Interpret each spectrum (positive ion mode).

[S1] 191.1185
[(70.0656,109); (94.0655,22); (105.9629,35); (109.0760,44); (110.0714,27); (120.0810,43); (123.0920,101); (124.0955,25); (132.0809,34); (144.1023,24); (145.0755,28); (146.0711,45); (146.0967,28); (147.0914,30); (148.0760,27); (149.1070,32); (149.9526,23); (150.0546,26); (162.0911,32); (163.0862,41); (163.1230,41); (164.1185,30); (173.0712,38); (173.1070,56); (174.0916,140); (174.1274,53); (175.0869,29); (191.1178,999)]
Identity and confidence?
Composition C11H15N2O+; not identified further. (p = 0.94). Eluted at 128 s.
Fragment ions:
- 191.1178: precursor
- 175.0869: C10H11N2O+
- 174.0916: C11H12NO+
- 173.1070: C11H13N2+
- 163.1230: C10H15N2+
- 163.0862: C9H11N2O+
- 162.0911: C10H12NO+
- 149.1070: C9H13N2+
- 148.0760: C9H10NO+
- 147.0914: C9H11N2+
- 146.0967: C10H12N+
- 145.0755: C9H9N2+
- 132.0809: C9H10N+
- 123.0920: C7H11N2+
- 120.0810: C8H10N+
- 109.0760: C6H9N2+
- 94.0655: C6H8N+
- 70.0656: C4H8N+

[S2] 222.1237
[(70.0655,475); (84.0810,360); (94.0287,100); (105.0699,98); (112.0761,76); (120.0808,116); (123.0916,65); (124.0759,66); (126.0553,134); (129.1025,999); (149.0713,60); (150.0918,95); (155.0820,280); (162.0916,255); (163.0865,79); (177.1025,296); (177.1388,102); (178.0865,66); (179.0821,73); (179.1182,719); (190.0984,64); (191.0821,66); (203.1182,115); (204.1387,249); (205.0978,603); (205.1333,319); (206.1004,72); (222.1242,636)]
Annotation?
Composition C11H16N3O2+; not identified further. (p = 0.98). Eluted at 128 s.
Fragment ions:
- 222.1242: precursor
- 205.0978: C11H13N2O2+
- 191.0821: C10H11N2O2+
- 190.0984: C10H12N3O+
- 179.1182: C10H15N2O+
- 179.0821: C9H11N2O2+
- 178.0865: C10H12NO2+
- 177.1025: C10H13N2O+
- 163.0865: C9H11N2O+
- 162.0916: C10H12NO+
- 155.0820: C7H11N2O2+
- 150.0918: C9H12NO+
- 149.0713: C8H9N2O+
- 129.1025: C6H13N2O+
- 126.0553: C6H8NO2+
- 124.0759: C7H10NO+
- 123.0916: C7H11N2+
- 120.0808: C8H10N+
- 112.0761: C6H10NO+
- 105.0699: C8H9+
- 94.0287: C5H4NO+
- 84.0810: C5H10N+
- 70.0655: C4H8N+

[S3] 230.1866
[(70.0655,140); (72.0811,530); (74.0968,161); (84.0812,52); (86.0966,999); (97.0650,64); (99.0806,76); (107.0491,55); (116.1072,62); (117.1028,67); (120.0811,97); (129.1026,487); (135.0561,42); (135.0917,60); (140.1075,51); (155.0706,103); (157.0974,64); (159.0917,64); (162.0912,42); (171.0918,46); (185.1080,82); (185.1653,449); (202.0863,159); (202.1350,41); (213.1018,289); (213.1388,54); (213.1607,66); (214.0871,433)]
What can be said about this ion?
C11H24N3O2+; most likely C11H23N3O2 as [M+H]+. No structure assigned. (p = 0.94). Eluted at 128 s.
Fragment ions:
- 213.1607: C11H21N2O2+
- 185.1653: C10H21N2O+
- 157.0974: C7H13N2O2+
- 140.1075: C8H14NO+
- 135.0917: C8H11N2+
- 129.1026: C6H13N2O+
- 120.0811: C8H10N+
- 117.1028: C5H13N2O+
- 116.1072: C6H14NO+
- 107.0491: C7H7O+
- 99.0806: C6H11O+
- 97.0650: C6H9O+
- 86.0966: C5H12N+
- 84.0812: C5H10N+
- 74.0968: C4H12N+
- 72.0811: C4H10N+
- 70.0655: C4H8N+

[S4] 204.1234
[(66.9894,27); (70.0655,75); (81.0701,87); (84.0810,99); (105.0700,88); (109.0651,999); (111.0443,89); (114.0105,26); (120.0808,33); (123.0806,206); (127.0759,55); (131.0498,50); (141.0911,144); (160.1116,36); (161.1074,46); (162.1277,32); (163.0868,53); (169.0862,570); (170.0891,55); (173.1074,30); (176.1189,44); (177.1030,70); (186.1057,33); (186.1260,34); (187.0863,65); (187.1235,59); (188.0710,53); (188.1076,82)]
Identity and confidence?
C9H18NO4+; most likely C9H14O4 as [M+NH4]+. No structure assigned. (p = 0.93). Eluted at 129 s.
Candidates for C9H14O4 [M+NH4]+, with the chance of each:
- 0.06 3-(2,2-dimethyl-5-oxooxolan-3-yl)propanoic acid, CC1(C)OC(=O)CC1CCC(=O)O
- 0.04 3-hydroxy-5,5-dimethyl-3-(2-oxopropyl)oxolan-2-one, CC(=O)CC1(O)CC(C)(C)OC1=O
- 0.90 other
Fragment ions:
- 169.0862: C9H13O3+
- 141.0911: C8H13O2+
- 127.0759: C7H11O2+
- 123.0806: C8H11O+
- 111.0443: C6H7O2+
- 109.0651: C7H9O+
- 105.0700: C8H9+
- 81.0701: C6H9+

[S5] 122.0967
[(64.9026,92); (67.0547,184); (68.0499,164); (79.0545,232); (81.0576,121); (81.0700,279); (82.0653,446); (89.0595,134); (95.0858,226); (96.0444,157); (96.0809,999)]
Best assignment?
Composition C8H12N+; not identified further. (p = 0.95). Eluted at 130 s.
Fragment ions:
- 96.0809: C6H10N+
- 95.0858: C7H11+
- 82.0653: C5H8N+
- 81.0700: C6H9+
- 79.0545: C6H7+
- 68.0499: C4H6N+
- 67.0547: C5H7+

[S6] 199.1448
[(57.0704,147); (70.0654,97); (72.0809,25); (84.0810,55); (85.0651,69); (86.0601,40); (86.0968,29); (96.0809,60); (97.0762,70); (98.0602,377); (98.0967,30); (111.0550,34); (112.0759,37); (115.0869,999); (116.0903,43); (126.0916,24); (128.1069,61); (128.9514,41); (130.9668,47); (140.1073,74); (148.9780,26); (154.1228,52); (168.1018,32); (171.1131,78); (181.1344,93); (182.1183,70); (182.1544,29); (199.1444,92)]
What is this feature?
Composition C10H19N2O2+; not identified further. (p = 0.98). Eluted at 131 s.
Fragment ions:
- 199.1444: precursor
- 182.1183: C10H16NO2+
- 181.1344: C10H17N2O+
- 171.1131: C8H15N2O2+
- 154.1228: C9H16NO+
- 140.1073: C8H14NO+
- 128.1069: C7H14NO+
- 115.0869: C5H11N2O+
- 98.0602: C5H8NO+
- 97.0762: C5H9N2+
- 96.0809: C6H10N+
- 86.0601: C4H8NO+
- 85.0651: C5H9O+
- 84.0810: C5H10N+
- 70.0654: C4H8N+
- 57.0704: C4H9+

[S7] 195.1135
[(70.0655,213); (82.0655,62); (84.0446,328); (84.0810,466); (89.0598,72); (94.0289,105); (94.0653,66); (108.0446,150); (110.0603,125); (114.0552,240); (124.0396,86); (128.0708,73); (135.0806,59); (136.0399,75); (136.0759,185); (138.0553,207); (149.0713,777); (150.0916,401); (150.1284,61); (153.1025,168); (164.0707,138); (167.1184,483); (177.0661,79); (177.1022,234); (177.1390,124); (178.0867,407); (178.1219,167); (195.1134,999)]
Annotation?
Composition C10H15N2O2+; not identified further. (p = 0.92). Eluted at 133 s.
Fragment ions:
- 195.1134: precursor
- 178.0867: C10H12NO2+
- 177.1022: C10H13N2O+
- 167.1184: C9H15N2O+
- 164.0707: C9H10NO2+
- 153.1025: C8H13N2O+
- 150.0916: C9H12NO+
- 149.0713: C8H9N2O+
- 138.0553: C7H8NO2+
- 136.0759: C8H10NO+
- 136.0399: C7H6NO2+
- 135.0806: C9H11O+
- 128.0708: C6H10NO2+
- 124.0396: C6H6NO2+
- 114.0552: C5H8NO2+
- 110.0603: C6H8NO+
- 108.0446: C6H6NO+
- 94.0653: C6H8N+
- 94.0289: C5H4NO+
- 84.0810: C5H10N+
- 84.0446: C4H6NO+
- 82.0655: C5H8N+
- 70.0655: C4H8N+

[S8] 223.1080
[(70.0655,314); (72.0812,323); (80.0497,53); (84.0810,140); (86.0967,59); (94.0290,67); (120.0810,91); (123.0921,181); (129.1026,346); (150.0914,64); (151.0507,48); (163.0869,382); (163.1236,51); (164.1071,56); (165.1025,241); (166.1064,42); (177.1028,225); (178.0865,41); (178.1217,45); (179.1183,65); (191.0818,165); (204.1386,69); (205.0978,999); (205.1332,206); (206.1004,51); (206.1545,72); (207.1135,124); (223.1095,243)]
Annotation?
C11H15N2O3+; most likely C11H14N2O3 as [M+H]+. No structure assigned. (p = 0.85). Eluted at 133 s.
Fragment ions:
- 223.1095: precursor
- 205.0978: C11H13N2O2+
- 191.0818: C10H11N2O2+
- 179.1183: C10H15N2O+
- 178.0865: C10H12NO2+
- 177.1028: C10H13N2O+
- 165.1025: C9H13N2O+
- 164.1071: C10H14NO+
- 163.0869: C9H11N2O+
- 151.0507: C7H7N2O2+
- 150.0914: C9H12NO+
- 123.0921: C7H11N2+
- 120.0810: C8H10N+
- 94.0290: C5H4NO+
- 86.0967: C5H12N+
- 84.0810: C5H10N+
- 80.0497: C5H6N+
- 72.0812: C4H10N+
- 70.0655: C4H8N+

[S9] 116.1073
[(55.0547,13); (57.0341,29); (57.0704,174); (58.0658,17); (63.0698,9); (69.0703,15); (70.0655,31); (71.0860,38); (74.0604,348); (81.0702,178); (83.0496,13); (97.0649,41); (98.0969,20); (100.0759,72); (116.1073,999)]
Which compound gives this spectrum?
Composition C6H14NO+; not identified further. (p = 1.00). Eluted at 134 s.
Fragment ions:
- 116.1073: precursor
- 100.0759: C5H10NO+
- 98.0969: C6H12N+
- 81.0702: C6H9+
- 74.0604: C3H8NO+
- 71.0860: C5H11+
- 70.0655: C4H8N+
- 69.0703: C5H9+
- 58.0658: C3H8N+
- 57.0704: C4H9+
- 57.0341: C3H5O+

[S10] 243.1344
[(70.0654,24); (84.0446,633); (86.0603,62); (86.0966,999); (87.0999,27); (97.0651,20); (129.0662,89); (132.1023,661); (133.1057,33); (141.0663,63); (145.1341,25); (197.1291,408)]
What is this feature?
Level 3: related to the [M+H]+ ion of Pyroglutamylvaline, CC(C)C(NC(=O)C1CCC(=O)N1)C(=O)O, with +CH2 (+14.0157 Da). So [M+H]+ of C11H18N2O4. Most simply one more CH2 (methylated form or homolog), position undetermined. The scaffold is a hypothesis. Eluted at 136 s.
Fragment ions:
- 197.1291: C10H17N2O2+
- 132.1023: C6H14NO2+
- 129.0662: C5H9N2O2+
- 86.0966: C5H12N+
- 84.0446: C4H6NO+
- 70.0654: C4H8N+

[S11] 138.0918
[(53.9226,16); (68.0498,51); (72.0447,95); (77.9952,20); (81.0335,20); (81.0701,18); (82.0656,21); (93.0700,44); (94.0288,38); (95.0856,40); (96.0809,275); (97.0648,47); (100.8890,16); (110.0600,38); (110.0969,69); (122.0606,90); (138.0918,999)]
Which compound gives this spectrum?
Composition C8H12NO+; not identified further. (p = 0.99). Eluted at 137 s.
Candidates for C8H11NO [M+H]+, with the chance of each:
- 0.15 2-Acetyl-1-ethylpyrrole, CCn1cccc1C(C)=O
- 0.85 other
Fragment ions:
- 138.0918: precursor
- 122.0606: C7H8NO+
- 110.0969: C7H12N+
- 110.0600: C6H8NO+
- 97.0648: C6H9O+
- 96.0809: C6H10N+
- 95.0856: C7H11+
- 94.0288: C5H4NO+
- 93.0700: C7H9+
- 82.0656: C5H8N+
- 81.0701: C6H9+
- 81.0335: C5H5O+
- 72.0447: C3H6NO+
- 68.0498: C4H6N+

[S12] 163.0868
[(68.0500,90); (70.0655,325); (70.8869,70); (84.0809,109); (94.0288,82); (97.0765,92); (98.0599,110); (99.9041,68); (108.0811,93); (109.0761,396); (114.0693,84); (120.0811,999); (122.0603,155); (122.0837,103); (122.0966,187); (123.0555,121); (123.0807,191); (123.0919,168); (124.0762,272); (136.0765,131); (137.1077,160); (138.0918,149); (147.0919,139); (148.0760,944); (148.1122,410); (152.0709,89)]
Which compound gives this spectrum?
Composition C9H11N2O+; not identified further. (p = 0.98). Eluted at 137 s.
Fragment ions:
- 136.0765: C8H10NO+
- 124.0762: C7H10NO+
- 123.0807: C8H11O+
- 123.0555: C6H7N2O+
- 122.0603: C7H8NO+
- 120.0811: C8H10N+
- 109.0761: C6H9N2+
- 108.0811: C7H10N+
- 98.0599: C5H8NO+
- 97.0765: C5H9N2+
- 94.0288: C5H4NO+
- 70.0655: C4H8N+
- 68.0500: C4H6N+

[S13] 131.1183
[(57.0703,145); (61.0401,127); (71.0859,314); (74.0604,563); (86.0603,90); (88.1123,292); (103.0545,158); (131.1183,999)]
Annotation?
C6H15N2O+; most likely C6H14N2O as [M+H]+. No structure assigned. (p = 0.98). Eluted at 139 s.
Candidates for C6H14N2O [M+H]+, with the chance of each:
- 0.21 pentylurea, CCCCCNC(N)=O
- 0.04 3-methylbutylurea, CC(C)CCNC(N)=O
- 0.75 other
Fragment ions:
- 131.1183: precursor
- 88.1123: C5H14N+
- 86.0603: C4H8NO+
- 74.0604: C3H8NO+
- 71.0859: C5H11+
- 57.0703: C4H9+

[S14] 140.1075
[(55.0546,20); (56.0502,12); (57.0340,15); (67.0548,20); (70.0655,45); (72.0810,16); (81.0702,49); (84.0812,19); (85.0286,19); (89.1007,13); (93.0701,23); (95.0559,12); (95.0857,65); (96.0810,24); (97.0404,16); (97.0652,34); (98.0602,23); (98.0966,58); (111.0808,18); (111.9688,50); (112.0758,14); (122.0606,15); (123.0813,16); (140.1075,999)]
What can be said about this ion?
Composition C8H14NO+; not identified further. (p = 0.99). Eluted at 139 s.
Fragment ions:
- 140.1075: precursor
- 123.0813: C8H11O+
- 112.0758: C6H10NO+
- 111.0808: C7H11O+
- 98.0966: C6H12N+
- 98.0602: C5H8NO+
- 97.0652: C6H9O+
- 96.0810: C6H10N+
- 95.0857: C7H11+
- 93.0701: C7H9+
- 84.0812: C5H10N+
- 81.0702: C6H9+
- 72.0810: C4H10N+
- 70.0655: C4H8N+
- 67.0548: C5H7+
- 57.0340: C3H5O+
- 56.0502: C3H6N+
- 55.0546: C4H7+

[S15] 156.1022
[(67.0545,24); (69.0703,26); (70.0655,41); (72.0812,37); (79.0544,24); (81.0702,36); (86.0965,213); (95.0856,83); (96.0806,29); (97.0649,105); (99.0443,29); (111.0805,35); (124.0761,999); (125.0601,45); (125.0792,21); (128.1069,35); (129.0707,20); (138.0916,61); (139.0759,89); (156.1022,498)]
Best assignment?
C8H14NO2+; most likely C8H13NO2 as [M+H]+. No structure assigned. (p = 0.87). Eluted at 141 s.
Fragment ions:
- 156.1022: precursor
- 139.0759: C8H11O2+
- 138.0916: C8H12NO+
- 125.0601: C7H9O2+
- 124.0761: C7H10NO+
- 97.0649: C6H9O+
- 95.0856: C7H11+
- 86.0965: C5H12N+
- 70.0655: C4H8N+

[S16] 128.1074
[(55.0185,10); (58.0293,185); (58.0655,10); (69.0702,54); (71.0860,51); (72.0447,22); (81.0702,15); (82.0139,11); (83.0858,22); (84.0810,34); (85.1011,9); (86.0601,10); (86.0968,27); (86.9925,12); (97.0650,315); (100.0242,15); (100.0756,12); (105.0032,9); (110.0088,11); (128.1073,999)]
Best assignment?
Composition C7H14NO+; not identified further. (p = 1.00). Eluted at 144 s.
Fragment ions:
- 128.1073: precursor
- 97.0650: C6H9O+
- 86.0968: C5H12N+
- 84.0810: C5H10N+
- 83.0858: C6H11+
- 81.0702: C6H9+
- 72.0447: C3H6NO+
- 71.0860: C5H11+
- 69.0702: C5H9+
- 58.0293: C2H4NO+

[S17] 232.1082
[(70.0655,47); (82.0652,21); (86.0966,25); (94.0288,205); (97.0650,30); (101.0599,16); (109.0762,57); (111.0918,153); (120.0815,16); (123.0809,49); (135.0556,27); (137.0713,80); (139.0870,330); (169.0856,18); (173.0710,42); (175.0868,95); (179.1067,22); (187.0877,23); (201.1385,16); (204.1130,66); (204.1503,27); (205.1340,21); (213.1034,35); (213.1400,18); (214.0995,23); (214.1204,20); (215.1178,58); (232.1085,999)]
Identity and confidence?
C12H14N3O2+; most likely C12H13N3O2 as [M+H]+. No structure assigned. (p = 0.95). Eluted at 147 s.
Fragment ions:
- 232.1085: precursor
- 204.1130: C11H14N3O+
- 187.0877: C11H11N2O+
- 175.0868: C10H11N2O+
- 173.0710: C10H9N2O+
- 139.0870: C7H11N2O+
- 137.0713: C7H9N2O+
- 135.0556: C7H7N2O+
- 123.0809: C8H11O+
- 120.0815: C8H10N+
- 111.0918: C6H11N2+
- 109.0762: C6H9N2+
- 101.0599: C5H9O2+
- 97.0650: C6H9O+
- 94.0288: C5H4NO+
- 82.0652: C5H8N+
- 70.0655: C4H8N+

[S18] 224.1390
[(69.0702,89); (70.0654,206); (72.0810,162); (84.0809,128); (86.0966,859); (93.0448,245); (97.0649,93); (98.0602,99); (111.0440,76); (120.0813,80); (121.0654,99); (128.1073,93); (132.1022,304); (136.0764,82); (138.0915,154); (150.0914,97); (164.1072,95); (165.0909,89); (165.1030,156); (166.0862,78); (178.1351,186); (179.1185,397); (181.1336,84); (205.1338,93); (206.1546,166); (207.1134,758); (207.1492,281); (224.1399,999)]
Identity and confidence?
C11H18N3O2+; most likely C11H17N3O2 as [M+H]+. No structure assigned. (p = 0.80). Eluted at 147 s.
Fragment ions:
- 224.1399: precursor
- 207.1134: C11H15N2O2+
- 181.1336: C10H17N2O+
- 179.1185: C10H15N2O+
- 178.1351: C10H16N3+
- 166.0862: C9H12NO2+
- 165.1030: C9H13N2O+
- 165.0909: C10H13O2+
- 164.1072: C10H14NO+
- 150.0914: C9H12NO+
- 138.0915: C8H12NO+
- 136.0764: C8H10NO+
- 132.1022: C6H14NO2+
- 128.1073: C7H14NO+
- 121.0654: C8H9O+
- 120.0813: C8H10N+
- 111.0440: C6H7O2+
- 98.0602: C5H8NO+
- 97.0649: C6H9O+
- 93.0448: C5H5N2+
- 86.0966: C5H12N+
- 84.0809: C5H10N+
- 72.0810: C4H10N+
- 70.0654: C4H8N+
- 69.0702: C5H9+

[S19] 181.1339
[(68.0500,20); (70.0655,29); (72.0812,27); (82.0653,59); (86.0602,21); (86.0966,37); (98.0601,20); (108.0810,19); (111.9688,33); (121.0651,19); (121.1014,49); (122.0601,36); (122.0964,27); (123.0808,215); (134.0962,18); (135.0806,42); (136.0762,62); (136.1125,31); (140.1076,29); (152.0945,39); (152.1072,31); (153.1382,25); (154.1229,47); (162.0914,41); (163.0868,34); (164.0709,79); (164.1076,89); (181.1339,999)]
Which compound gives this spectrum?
Composition C10H17N2O+; not identified further. (p = 0.99). Eluted at 147 s.
Fragment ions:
- 181.1339: precursor
- 164.1076: C10H14NO+
- 154.1229: C9H16NO+
- 153.1382: C9H17N2+
- 152.1072: C9H14NO+
- 152.0945: C8H12N2O+•
- 140.1076: C8H14NO+
- 136.1125: C9H14N+
- 136.0762: C8H10NO+
- 135.0806: C9H11O+
- 134.0962: C9H12N+
- 123.0808: C8H11O+
- 122.0964: C8H12N+
- 122.0601: C7H8NO+
- 121.1014: C9H13+
- 121.0651: C8H9O+
- 108.0810: C7H10N+
- 98.0601: C5H8NO+
- 86.0966: C5H12N+
- 86.0602: C4H8NO+
- 82.0653: C5H8N+
- 72.0812: C4H10N+
- 70.0655: C4H8N+
- 68.0500: C4H6N+

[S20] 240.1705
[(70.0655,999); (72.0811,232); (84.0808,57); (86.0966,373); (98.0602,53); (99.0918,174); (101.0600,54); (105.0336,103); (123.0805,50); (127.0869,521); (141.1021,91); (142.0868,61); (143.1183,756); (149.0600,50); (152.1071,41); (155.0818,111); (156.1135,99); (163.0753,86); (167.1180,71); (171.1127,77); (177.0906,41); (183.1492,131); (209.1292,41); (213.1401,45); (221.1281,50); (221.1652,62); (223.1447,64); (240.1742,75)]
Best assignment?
Composition C12H22N3O2+; not identified further. (p = 0.98). Eluted at 147 s.
Fragment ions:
- 223.1447: C12H19N2O2+
- 209.1292: C11H17N2O2+
- 183.1492: C10H19N2O+
- 171.1127: C8H15N2O2+
- 167.1180: C9H15N2O+
- 156.1135: C7H14N3O+
- 155.0818: C7H11N2O2+
- 152.1071: C9H14NO+
- 143.1183: C7H15N2O+
- 142.0868: C7H12NO2+
- 141.1021: C7H13N2O+
- 127.0869: C6H11N2O+
- 123.0805: C8H11O+
- 105.0336: C7H5O+
- 101.0600: C5H9O2+
- 99.0918: C5H11N2+
- 98.0602: C5H8NO+
- 86.0966: C5H12N+
- 84.0808: C5H10N+
- 72.0811: C4H10N+
- 70.0655: C4H8N+

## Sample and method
Species: Homo sapiens
MS platform: Q Exactive
This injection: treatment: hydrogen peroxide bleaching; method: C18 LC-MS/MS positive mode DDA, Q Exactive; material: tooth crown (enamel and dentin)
Title: phase 3 300 human teeth samples
Repository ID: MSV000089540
